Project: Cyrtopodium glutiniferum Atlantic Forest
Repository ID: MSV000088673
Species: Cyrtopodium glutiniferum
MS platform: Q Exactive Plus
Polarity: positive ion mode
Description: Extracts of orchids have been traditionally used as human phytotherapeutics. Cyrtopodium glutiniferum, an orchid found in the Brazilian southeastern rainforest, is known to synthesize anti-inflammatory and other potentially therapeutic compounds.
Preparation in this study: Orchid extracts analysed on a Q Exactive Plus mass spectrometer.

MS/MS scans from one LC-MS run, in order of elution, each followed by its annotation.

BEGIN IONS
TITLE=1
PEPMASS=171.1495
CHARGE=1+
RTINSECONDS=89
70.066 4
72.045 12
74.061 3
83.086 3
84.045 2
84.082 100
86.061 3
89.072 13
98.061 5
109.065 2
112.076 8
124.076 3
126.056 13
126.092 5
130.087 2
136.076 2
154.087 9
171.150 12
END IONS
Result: Likely formula C9H18N2O ([M+H]+, ion C9H19N2O+). Estimated probability 0.93.

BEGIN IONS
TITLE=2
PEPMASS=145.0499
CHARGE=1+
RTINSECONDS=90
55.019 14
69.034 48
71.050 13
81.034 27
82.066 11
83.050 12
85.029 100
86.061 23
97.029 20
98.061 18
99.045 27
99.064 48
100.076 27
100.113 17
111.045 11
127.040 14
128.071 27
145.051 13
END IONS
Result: The ion is C6H9O4+. Estimated probability 1.00.

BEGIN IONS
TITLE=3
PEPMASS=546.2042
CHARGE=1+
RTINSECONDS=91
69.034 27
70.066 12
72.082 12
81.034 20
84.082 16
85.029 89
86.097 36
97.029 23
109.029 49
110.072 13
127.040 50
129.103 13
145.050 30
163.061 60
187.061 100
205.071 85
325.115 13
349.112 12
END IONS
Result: The ion is C20H36NO16+. Estimated probability 0.99.

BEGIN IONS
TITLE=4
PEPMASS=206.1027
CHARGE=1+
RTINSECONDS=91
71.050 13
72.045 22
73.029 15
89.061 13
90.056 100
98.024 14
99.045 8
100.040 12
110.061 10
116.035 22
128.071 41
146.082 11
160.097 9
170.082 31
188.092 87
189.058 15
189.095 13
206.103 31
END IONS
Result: Likely formula C8H15NO5 ([M+H]+, ion C8H16NO5+). Class: Carboxylic acids and derivatives. Estimated probability 0.98.
Ranked candidates for C8H15NO5 [M+H]+: 3-[(2,3-dihydroxy-3-methylbutanoyl)amino]propanoic acid, CC(C)(O)C(O)C(=O)NCCC(=O)O (0.12) | 3-[(2,4-dihydroxy-3-methylbutanoyl)amino]propanoic acid, CC(CO)C(O)C(=O)NCCC(=O)O (0.05) | none of these (0.83)

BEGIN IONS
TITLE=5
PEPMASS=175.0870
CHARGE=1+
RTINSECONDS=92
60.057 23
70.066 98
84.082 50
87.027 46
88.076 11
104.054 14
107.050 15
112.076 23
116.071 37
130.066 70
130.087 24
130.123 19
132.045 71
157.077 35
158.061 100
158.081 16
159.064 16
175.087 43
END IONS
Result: Best ion formula, uncertain: C10H11N2O+. Estimated probability 0.79.

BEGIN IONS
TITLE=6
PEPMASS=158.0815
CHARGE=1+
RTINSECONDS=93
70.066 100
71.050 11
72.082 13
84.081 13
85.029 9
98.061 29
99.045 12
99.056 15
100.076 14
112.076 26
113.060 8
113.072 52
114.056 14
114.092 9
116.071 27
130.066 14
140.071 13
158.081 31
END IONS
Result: The ion is C7H12NO3+. Estimated probability 1.00.

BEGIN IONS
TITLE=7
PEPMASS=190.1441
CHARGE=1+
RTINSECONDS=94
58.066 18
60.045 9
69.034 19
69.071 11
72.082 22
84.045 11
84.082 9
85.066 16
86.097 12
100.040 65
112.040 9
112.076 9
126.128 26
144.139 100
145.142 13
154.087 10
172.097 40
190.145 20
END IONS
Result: Likely formula C9H19NO3 ([M+H]+, ion C9H20NO3+). Estimated probability 0.96.
Ranked candidates for C9H19NO3 [M+H]+: CCC(C)C(NC(C)CO)C(=O)O (0.10) | none of these (0.90)

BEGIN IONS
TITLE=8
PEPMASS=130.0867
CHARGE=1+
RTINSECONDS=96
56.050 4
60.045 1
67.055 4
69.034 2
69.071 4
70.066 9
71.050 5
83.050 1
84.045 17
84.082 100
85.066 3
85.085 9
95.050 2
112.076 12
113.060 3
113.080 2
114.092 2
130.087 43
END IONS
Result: Likely formula C6H11NO2 ([M+H]+, ion C6H12NO2+). Estimated probability 0.94.
Ranked candidates for C6H11NO2 [M+H]+: Pipecolic acid, O=C(O)C1CCCCN1 (0.30) | none of these (0.70)

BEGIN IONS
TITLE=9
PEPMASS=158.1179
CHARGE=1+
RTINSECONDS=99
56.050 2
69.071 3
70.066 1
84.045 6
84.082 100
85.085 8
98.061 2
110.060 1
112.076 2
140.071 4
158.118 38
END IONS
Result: Likely formula C8H15NO2 ([M+H]+, ion C8H16NO2+). Estimated probability 0.91.

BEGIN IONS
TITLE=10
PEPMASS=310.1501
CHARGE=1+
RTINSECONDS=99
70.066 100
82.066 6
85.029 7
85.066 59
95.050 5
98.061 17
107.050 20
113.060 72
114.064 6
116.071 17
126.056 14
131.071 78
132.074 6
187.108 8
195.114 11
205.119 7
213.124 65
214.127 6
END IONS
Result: The ion is C12H24NO8+. Estimated probability 0.94.

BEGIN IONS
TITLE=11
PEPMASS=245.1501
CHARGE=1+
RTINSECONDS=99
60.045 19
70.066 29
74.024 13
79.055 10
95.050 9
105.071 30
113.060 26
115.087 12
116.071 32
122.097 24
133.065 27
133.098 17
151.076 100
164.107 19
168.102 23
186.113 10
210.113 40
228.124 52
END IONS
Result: The ion is C11H21N2O4+. Estimated probability 0.99.

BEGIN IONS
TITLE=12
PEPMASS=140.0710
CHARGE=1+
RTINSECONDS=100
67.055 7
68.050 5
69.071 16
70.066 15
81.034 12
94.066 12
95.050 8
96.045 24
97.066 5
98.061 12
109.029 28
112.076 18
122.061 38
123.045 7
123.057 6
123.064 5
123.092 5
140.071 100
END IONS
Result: The ion is C7H10NO2+. Estimated probability 0.97.

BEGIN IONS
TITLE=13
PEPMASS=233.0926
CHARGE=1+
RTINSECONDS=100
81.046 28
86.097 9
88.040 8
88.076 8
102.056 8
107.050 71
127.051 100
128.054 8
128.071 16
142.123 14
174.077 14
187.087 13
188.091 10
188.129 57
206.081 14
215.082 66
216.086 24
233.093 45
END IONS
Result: Likely formula C12H12N2O3 ([M+H]+, ion C12H13N2O3+). Estimated probability 0.81.

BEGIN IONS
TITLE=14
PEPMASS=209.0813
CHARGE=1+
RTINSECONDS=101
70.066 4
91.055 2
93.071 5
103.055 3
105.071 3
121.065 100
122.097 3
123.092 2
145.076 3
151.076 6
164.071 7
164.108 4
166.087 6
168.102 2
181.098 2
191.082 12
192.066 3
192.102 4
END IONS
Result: The ion is C11H13O4+. Estimated probability 1.00.

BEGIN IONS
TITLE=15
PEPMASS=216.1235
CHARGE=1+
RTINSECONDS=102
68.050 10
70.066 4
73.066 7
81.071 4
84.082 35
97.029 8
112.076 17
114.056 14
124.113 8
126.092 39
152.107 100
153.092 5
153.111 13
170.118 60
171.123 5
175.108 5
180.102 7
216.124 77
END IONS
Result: Likely formula C10H17NO4 ([M+H]+, ion C10H18NO4+). Estimated probability 0.98.

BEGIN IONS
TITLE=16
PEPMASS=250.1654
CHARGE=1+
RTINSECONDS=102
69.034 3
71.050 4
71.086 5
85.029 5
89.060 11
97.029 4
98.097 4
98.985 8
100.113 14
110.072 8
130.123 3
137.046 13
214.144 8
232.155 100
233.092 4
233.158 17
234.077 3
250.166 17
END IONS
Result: Likely formula C11H23NO5 ([M+H]+, ion C11H24NO5+). Estimated probability 0.99.

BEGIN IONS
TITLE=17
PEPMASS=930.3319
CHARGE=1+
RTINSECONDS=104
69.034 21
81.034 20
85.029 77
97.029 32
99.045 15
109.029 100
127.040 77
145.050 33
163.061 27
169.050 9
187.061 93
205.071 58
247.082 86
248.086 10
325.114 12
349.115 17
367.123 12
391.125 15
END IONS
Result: Likely formula C34H56O28 ([M+NH4]+, ion C34H60NO28+). Class: Organooxygen compounds. Estimated probability 0.93.

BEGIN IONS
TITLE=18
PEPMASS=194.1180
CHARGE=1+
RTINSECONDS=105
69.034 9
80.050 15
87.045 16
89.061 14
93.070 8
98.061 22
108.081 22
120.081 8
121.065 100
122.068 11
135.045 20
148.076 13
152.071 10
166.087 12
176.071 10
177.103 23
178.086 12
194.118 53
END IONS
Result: Likely formula C11H15NO2 ([M+H]+, ion C11H16NO2+). Estimated probability 0.92.

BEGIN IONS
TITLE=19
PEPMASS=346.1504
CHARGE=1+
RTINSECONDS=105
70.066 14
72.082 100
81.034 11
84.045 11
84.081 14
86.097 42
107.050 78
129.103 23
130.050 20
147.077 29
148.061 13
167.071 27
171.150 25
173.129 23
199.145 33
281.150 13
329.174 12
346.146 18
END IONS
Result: The ion is C15H24NO8+. Estimated probability 0.93.

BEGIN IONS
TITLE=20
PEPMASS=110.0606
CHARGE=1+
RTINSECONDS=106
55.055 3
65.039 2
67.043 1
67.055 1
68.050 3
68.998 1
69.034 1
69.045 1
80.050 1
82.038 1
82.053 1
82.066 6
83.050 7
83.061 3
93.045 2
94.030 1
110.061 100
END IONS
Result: The ion is C6H8NO+. Estimated probability 0.95.
